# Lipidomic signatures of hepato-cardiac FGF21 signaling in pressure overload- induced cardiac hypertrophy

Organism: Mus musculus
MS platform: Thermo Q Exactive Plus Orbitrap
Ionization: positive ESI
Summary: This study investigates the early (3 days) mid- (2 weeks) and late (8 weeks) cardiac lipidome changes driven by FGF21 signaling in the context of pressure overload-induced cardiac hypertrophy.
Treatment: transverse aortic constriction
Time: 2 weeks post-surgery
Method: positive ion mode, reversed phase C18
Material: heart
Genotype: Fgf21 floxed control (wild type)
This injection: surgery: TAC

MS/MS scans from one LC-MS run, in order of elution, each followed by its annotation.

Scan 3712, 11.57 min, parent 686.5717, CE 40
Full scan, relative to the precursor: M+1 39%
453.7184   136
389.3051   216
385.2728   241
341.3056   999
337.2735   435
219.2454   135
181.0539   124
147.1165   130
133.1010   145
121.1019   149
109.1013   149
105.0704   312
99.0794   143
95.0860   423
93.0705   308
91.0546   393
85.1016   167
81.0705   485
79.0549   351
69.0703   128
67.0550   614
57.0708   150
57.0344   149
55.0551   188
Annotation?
Ion C43H76NO5+, likely [M+NH4]+ of C43H72O5; structure open. Class: Glycerolipids. (p = 0.90).
Assigned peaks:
389.3051 C25H41O3+
385.2728 C25H37O3+
341.3056 C21H41O3+
337.2735 C21H37O3+
181.0539 C12H7NO+•
147.1165 C11H15+
133.1010 C10H13+
121.1019 C9H13+
109.1013 C8H13+
105.0704 C8H9+
95.0860 C7H11+
93.0705 C7H9+
91.0546 C7H7+
85.1016 C6H13+
81.0705 C6H9+
79.0549 C6H7+
69.0703 C5H9+
67.0550 C5H7+
57.0708 C4H9+
57.0344 C3H5O+
55.0551 C4H7+

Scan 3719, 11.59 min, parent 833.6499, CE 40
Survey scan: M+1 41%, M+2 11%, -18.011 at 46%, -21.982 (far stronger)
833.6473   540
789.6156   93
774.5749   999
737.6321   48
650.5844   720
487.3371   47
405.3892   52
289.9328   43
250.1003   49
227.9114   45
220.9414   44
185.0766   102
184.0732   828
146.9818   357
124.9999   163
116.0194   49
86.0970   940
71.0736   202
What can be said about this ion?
Ion C47H91N2NaO6P+, likely [M+Na]+ of C47H91N2O6P; structure open. Class: Sphingolipids. (p = 0.95).
Assigned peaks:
833.6473 C47H91N2NaO6P+ precursor
789.6156 C46H87NaO6P+ (CH4N2 lost)
774.5749 C44H82NNaO6P+ (C3H9N lost)
146.9818 C2H5NaO4P+
86.0970 C5H12N+

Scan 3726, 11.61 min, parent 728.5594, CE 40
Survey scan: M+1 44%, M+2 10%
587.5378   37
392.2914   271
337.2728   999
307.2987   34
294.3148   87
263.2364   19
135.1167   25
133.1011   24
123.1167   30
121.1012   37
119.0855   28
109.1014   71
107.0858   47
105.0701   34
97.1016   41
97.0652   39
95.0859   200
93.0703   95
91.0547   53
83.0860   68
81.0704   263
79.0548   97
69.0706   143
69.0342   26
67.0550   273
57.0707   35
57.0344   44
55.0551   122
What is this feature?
Composition C41H79NO7P+; not identified further. Class: Glycerophospholipids. (p = 1.00).
Assigned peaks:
392.2914 C20H43NO4P+
337.2728 C21H37O3+
294.3148 C20H40N+
109.1014 C8H13+
107.0858 C8H11+
97.1016 C7H13+
95.0859 C7H11+
93.0703 C7H9+
91.0547 C7H7+
83.0860 C6H11+
81.0704 C6H9+
79.0548 C6H7+
69.0706 C5H9+
67.0550 C5H7+
57.0344 C3H5O+
55.0551 C4H7+

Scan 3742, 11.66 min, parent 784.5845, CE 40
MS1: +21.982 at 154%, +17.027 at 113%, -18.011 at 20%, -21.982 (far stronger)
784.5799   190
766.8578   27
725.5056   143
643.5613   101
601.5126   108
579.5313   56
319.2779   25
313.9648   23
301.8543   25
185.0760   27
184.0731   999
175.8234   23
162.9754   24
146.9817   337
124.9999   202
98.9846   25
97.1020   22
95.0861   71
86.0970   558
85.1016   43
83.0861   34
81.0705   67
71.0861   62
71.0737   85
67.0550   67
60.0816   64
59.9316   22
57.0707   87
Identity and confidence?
Composition C42H84NNaO8P+; not identified further. Class: Glycerophospholipids. (p = 0.95).
Assigned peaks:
784.5799 C42H84NNaO8P+ precursor
146.9817 C2H5NaO4P+
95.0861 C7H11+
86.0970 C5H12N+
85.1016 C6H13+
81.0705 C6H9+
71.0861 C5H11+
67.0550 C5H7+
60.0816 C3H10N+
57.0707 C4H9+

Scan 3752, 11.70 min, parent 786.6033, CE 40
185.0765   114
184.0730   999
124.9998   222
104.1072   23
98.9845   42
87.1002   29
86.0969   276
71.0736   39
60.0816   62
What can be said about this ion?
Composition C44H85NO8P+; not identified further. Class: Glycerophospholipids. (p = 1.00).
Assigned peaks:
124.9998 C2H6O4P+
98.9845 H4O4P+
86.0969 C5H12N+
60.0816 C3H10N+

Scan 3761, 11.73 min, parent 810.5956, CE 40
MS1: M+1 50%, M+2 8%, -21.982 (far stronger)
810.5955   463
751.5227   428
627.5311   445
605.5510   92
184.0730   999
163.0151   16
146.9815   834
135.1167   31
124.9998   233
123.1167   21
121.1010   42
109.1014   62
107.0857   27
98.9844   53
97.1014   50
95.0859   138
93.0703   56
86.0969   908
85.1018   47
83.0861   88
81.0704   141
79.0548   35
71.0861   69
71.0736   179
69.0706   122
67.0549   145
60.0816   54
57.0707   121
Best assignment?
Composition C44H86NNaO8P+; not identified further. Class: Glycerophospholipids. This ion alone may not settle the call. (p = 0.98).
Assigned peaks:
810.5955 C44H86NNaO8P+ precursor
751.5227 C41H77NaO8P+ (C3H9N lost)
146.9815 C2H5NaO4P+
121.1010 C9H13+
109.1014 C8H13+
97.1014 C7H13+
95.0859 C7H11+
93.0703 C7H9+
86.0969 C5H12N+
85.1018 C6H13+
83.0861 C6H11+
81.0704 C6H9+
71.0861 C5H11+
69.0706 C5H9+
67.0549 C5H7+
60.0816 C3H10N+
57.0707 C4H9+

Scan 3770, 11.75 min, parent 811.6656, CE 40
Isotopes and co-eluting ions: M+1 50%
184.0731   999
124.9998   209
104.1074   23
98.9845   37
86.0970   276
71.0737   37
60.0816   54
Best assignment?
sphingomyelin; SM 42:3;O2; C47H91N2O6P; [M+H]+. Sum composition; the individual chains are not resolved.
Assigned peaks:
124.9998 C2H6O4P+
86.0970 C5H12N+
60.0816 C3H10N+

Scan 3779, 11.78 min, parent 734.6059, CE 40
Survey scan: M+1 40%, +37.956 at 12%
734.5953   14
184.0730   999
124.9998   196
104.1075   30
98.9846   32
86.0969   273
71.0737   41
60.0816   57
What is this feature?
Level 3: PC O-33:0 | C41H84NO7P | [M+H]+.
Assigned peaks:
124.9998 C2H6O4P+
86.0969 C5H12N+
60.0816 C3H10N+

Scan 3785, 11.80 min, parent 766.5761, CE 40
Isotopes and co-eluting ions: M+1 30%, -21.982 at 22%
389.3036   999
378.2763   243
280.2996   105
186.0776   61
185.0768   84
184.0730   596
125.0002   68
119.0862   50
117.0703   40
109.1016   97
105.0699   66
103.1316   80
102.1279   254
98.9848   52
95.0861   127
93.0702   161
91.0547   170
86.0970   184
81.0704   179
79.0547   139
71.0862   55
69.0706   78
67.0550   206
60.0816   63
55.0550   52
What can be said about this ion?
Level 3: PC O-36:5 | C44H80NO7P | [M+H]+.
Assigned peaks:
378.2763 C19H41NO4P+
280.2996 C19H38N+
125.0002 C2H6O4P+
119.0862 C9H11+
117.0703 C9H9+
109.1016 C8H13+
105.0699 C8H9+
102.1279 C6H16N+
98.9848 H4O4P+
95.0861 C7H11+
93.0702 C7H9+
91.0547 C7H7+
86.0970 C5H12N+
81.0704 C6H9+
79.0547 C6H7+
71.0862 C5H11+
69.0706 C5H9+
67.0550 C5H7+
60.0816 C3H10N+
55.0550 C4H7+

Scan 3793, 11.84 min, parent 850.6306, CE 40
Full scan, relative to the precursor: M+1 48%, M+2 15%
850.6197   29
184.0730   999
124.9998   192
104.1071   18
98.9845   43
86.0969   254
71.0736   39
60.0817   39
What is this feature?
Composition C49H89NO8P+; not identified further. Class: Glycerophospholipids. (p = 0.98).
Assigned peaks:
124.9998 C2H6O4P+
98.9845 H4O4P+
86.0969 C5H12N+

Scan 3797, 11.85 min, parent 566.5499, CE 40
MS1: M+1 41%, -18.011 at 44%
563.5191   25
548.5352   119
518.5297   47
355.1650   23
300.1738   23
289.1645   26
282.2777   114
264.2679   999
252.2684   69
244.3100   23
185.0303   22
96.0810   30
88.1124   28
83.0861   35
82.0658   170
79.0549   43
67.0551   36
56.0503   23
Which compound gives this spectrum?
Cer 18:1;O2/18:0, C36H71NO3, [M+H]+; ceramide by its class-specific fragments. Double-bond positions are not determined.
Assigned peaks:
518.5297 C35H68NO+ (CH4O2 lost)
264.2679 C18H34N+
252.2684 C17H34N+
82.0658 C5H8N+
79.0549 C6H7+

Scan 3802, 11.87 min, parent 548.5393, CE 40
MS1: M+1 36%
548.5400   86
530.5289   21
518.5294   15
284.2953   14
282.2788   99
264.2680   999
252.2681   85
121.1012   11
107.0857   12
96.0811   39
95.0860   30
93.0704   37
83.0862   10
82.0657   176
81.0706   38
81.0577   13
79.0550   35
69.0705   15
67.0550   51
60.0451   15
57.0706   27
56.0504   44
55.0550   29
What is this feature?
[M+H-H2O]+ of Cer 18:1;O2/18:0, C36H71NO3 (rule-based lipid annotation). Double-bond positions are not determined.
Assigned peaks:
548.5400 C36H70NO2+ precursor
282.2788 C18H36NO+
264.2680 C18H34N+
252.2681 C17H34N+
82.0657 C5H8N+
67.0550 C5H7+
56.0504 C3H6N+

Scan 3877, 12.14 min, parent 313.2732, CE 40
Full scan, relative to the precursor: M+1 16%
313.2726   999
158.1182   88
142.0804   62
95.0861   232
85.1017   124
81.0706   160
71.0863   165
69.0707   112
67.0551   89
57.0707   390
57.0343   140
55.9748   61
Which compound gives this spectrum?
Composition C19H37O3+; not identified further. Class: Glycerolipids. (p = 1.00).
Assigned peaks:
313.2726 C19H37O3+ precursor
95.0861 C7H11+
85.1017 C6H13+
81.0706 C6H9+
71.0863 C5H11+
69.0707 C5H9+
67.0551 C5H7+
57.0707 C4H9+
57.0343 C3H5O+

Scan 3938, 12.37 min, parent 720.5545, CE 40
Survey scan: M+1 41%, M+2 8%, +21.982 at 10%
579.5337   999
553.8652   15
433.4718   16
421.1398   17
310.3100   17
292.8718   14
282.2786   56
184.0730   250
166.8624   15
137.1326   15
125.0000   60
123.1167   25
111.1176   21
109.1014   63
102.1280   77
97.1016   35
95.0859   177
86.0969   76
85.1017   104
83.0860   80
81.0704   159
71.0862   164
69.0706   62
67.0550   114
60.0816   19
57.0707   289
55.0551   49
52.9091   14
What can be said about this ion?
Composition C39H79NO8P+; not identified further. Class: Glycerophospholipids. (p = 1.00).
Assigned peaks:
579.5337 C37H71O4+ (C2H8NO4P lost)
282.2786 C18H36NO+
125.0000 C2H6O4P+
109.1014 C8H13+
102.1280 C6H16N+
95.0859 C7H11+
86.0969 C5H12N+
85.1017 C6H13+
83.0860 C6H11+
81.0704 C6H9+
71.0862 C5H11+
69.0706 C5H9+
67.0550 C5H7+
57.0707 C4H9+
55.0551 C4H7+

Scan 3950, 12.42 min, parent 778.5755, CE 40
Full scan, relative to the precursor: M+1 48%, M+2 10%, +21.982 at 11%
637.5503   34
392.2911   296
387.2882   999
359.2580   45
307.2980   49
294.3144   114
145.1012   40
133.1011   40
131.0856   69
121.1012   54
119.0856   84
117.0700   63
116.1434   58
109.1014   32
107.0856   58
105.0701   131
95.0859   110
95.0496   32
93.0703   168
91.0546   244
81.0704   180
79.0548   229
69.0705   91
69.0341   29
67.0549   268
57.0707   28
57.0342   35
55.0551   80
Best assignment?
Ion C45H81NO7P+, likely [M+H]+ of C45H80NO7P; structure open. Class: Glycerophospholipids. (p = 0.99).
Assigned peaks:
392.2911 C20H43NO4P+
387.2882 C25H39O3+
359.2580 C23H35O3+
145.1012 C11H13+
131.0856 C10H11+
121.1012 C9H13+
119.0856 C9H11+
117.0700 C9H9+
116.1434 C7H18N+
107.0856 C8H11+
105.0701 C8H9+
95.0859 C7H11+
93.0703 C7H9+
91.0546 C7H7+
81.0704 C6H9+
79.0548 C6H7+
69.0705 C5H9+
67.0549 C5H7+
55.0551 C4H7+

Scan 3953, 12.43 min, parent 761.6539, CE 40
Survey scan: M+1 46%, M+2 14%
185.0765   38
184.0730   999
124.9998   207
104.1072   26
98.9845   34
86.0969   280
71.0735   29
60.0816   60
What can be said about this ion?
Level 3: SM 38:0;O2 | C43H89N2O6P | [M+H]+. Sum composition; the individual chains are not resolved.
Assigned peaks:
124.9998 C2H6O4P+
86.0969 C5H12N+
60.0816 C3H10N+

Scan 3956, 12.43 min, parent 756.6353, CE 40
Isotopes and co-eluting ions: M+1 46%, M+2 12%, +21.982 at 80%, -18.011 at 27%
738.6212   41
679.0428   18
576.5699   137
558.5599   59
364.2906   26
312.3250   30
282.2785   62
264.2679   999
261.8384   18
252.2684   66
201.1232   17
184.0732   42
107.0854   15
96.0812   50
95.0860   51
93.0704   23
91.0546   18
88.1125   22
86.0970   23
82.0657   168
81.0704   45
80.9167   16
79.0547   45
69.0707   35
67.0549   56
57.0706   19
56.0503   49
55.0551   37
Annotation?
Head-group and chain ions give hexosylceramide: HexCer 18:1;O2/20:0, C44H85NO8, [M+H]+.
Assigned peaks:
576.5699 C38H74NO2+ (C6H12O6 lost)
558.5599 C38H72NO+ (C6H14O7 lost)
282.2785 C18H36NO+
264.2679 C18H34N+
252.2684 C17H34N+
96.0812 C6H10N+
95.0860 C7H11+
82.0657 C5H8N+
81.0704 C6H9+
79.0547 C6H7+
67.0549 C5H7+
56.0503 C3H6N+

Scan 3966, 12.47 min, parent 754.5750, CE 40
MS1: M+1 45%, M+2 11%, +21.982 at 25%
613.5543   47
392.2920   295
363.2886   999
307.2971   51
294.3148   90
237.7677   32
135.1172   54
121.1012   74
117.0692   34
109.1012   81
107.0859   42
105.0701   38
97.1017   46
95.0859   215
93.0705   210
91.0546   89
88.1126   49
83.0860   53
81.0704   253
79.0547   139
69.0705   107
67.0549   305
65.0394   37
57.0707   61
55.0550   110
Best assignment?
Composition C43H81NO7P+; not identified further. (p = 0.99).
Assigned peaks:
613.5543 C41H73O3+ (C2H8NO4P lost)
392.2920 C20H43NO4P+
363.2886 C23H39O3+
294.3148 C20H40N+
135.1172 C10H15+
121.1012 C9H13+
109.1012 C8H13+
107.0859 C8H11+
97.1017 C7H13+
95.0859 C7H11+
93.0705 C7H9+
91.0546 C7H7+
88.1126 C5H14N+
83.0860 C6H11+
81.0704 C6H9+
79.0547 C6H7+
69.0705 C5H9+
67.0549 C5H7+
57.0707 C4H9+
55.0550 C4H7+

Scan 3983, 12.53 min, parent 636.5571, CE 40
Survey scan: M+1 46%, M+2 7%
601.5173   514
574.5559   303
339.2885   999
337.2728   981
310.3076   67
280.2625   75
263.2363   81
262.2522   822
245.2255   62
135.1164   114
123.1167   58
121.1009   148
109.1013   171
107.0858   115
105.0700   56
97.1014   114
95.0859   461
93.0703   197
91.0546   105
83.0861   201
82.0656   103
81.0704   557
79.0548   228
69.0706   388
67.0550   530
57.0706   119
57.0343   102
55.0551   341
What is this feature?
Composition C39H74NO5+; not identified further. Class: Glycerolipids. (p = 1.00).
Assigned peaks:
601.5173 C39H69O4+ (H2O + NH3 lost)
574.5559 C38H72NO2+ (CH2O3 lost)
339.2885 C21H39O3+
337.2728 C21H37O3+
263.2363 C18H31O+
262.2522 C18H32N+
245.2255 C18H29+
135.1164 C10H15+
123.1167 C9H15+
121.1009 C9H13+
109.1013 C8H13+
107.0858 C8H11+
105.0700 C8H9+
97.1014 C7H13+
95.0859 C7H11+
93.0703 C7H9+
91.0546 C7H7+
83.0861 C6H11+
81.0704 C6H9+
79.0548 C6H7+
69.0706 C5H9+
67.0550 C5H7+
57.0706 C4H9+
57.0343 C3H5O+
55.0551 C4H7+

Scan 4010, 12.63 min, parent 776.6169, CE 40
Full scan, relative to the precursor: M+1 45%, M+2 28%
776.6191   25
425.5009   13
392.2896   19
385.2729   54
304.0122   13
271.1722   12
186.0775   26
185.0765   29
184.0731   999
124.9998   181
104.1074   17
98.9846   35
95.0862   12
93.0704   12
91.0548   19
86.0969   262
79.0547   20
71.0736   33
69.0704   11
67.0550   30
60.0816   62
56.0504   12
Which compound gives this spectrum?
Lipid: PC 35:0 (C43H86NO8P, [M+H]+).
Assigned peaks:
776.6191 C43H87NO8P+ precursor
124.9998 C2H6O4P+
86.0969 C5H12N+
60.0816 C3H10N+

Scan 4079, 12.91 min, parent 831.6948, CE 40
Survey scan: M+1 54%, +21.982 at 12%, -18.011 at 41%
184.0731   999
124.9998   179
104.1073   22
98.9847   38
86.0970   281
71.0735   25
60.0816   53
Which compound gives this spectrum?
Composition C47H96N2O7P+; not identified further. This ion alone may not settle the call. (p = 0.98).
Assigned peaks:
124.9998 C2H6O4P+
86.0970 C5H12N+
60.0816 C3H10N+

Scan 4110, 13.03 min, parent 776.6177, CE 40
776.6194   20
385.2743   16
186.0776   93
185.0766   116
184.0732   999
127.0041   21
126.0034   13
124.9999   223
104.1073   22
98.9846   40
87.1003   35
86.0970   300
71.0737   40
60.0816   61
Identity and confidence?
[M+H]+ of PC 35:0, C43H86NO8P. (p = 0.94).
Assigned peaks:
776.6194 C43H87NO8P+ precursor
124.9999 C2H6O4P+
98.9846 H4O4P+
86.0970 C5H12N+
60.0816 C3H10N+
